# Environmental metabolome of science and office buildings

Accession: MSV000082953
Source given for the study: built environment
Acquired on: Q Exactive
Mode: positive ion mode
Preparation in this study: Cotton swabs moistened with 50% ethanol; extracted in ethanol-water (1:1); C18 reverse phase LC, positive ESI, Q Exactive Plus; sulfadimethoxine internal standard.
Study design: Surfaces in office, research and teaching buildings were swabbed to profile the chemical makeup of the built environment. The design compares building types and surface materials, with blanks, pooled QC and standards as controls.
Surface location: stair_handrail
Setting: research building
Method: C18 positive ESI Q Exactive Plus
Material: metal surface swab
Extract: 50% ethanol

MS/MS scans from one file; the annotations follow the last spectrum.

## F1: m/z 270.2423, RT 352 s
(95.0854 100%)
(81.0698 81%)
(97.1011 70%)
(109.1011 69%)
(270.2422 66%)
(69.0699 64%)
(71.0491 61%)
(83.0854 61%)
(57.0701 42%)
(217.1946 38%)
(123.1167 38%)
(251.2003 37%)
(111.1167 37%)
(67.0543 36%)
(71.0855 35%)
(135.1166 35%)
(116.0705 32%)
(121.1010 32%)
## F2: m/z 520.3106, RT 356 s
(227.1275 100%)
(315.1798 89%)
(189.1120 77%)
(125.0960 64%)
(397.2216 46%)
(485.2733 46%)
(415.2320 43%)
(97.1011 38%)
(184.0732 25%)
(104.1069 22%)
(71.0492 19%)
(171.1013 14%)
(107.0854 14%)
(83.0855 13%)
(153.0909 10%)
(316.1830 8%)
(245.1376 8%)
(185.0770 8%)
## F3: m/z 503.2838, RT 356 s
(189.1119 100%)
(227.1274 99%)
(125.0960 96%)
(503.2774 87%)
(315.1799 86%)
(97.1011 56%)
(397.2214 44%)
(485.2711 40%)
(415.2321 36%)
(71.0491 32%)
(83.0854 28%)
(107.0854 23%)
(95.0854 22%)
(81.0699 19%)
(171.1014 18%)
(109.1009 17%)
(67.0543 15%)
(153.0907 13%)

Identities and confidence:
F1 (270.2423): Ion formula C16H32NO2+; adduct and structure open. Estimated probability 0.99.
Peaks:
  m/z 57.0701 C4H9+
  m/z 67.0543 C5H7+
  m/z 69.0699 C5H9+
  m/z 71.0491 C4H7O+ loss of C12H25NO
  m/z 71.0855 C5H11+ loss of C11H21NO2
  m/z 81.0698 C6H9+ loss of C10H23NO2
  m/z 83.0854 C6H11+ loss of C10H21NO2
  m/z 95.0854 C7H11+ loss of C9H21NO2
  m/z 97.1011 C7H13+ loss of C9H19NO2
  m/z 109.1011 C8H13+ loss of C8H19NO2
  m/z 111.1167 C8H15+ loss of C8H17NO2
  m/z 121.1010 C9H13+ loss of C7H19NO2
  m/z 123.1167 C9H15+ loss of C7H17NO2
  m/z 135.1166 C10H15+ loss of C6H17NO2
  m/z 217.1946 C16H25+ loss of 2 H2O + NH3
  m/z 270.2422 C16H32NO2+ (precursor)
F2 (520.3106): Ion formula C25H46NO10+; adduct and structure open. Estimated probability 0.98.
Peaks:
  m/z 71.0492 C4H7O+
  m/z 83.0855 C6H11+
  m/z 97.1011 C7H13+
  m/z 107.0854 C8H11+
  m/z 125.0960 C8H13O+
  m/z 153.0909 C9H13O2+
  m/z 171.1013 C9H15O3+
  m/z 184.0732 C9H12O4+•
  m/z 189.1120 C9H17O4+
  m/z 227.1275 C12H19O4+
  m/z 245.1376 C12H21O5+
  m/z 315.1798 C16H27O6+
  m/z 415.2320 C21H35O8+ loss of C4H11NO2
  m/z 485.2733 C25H41O9+ loss of H2O + NH3
F3 (503.2838): No annotation.
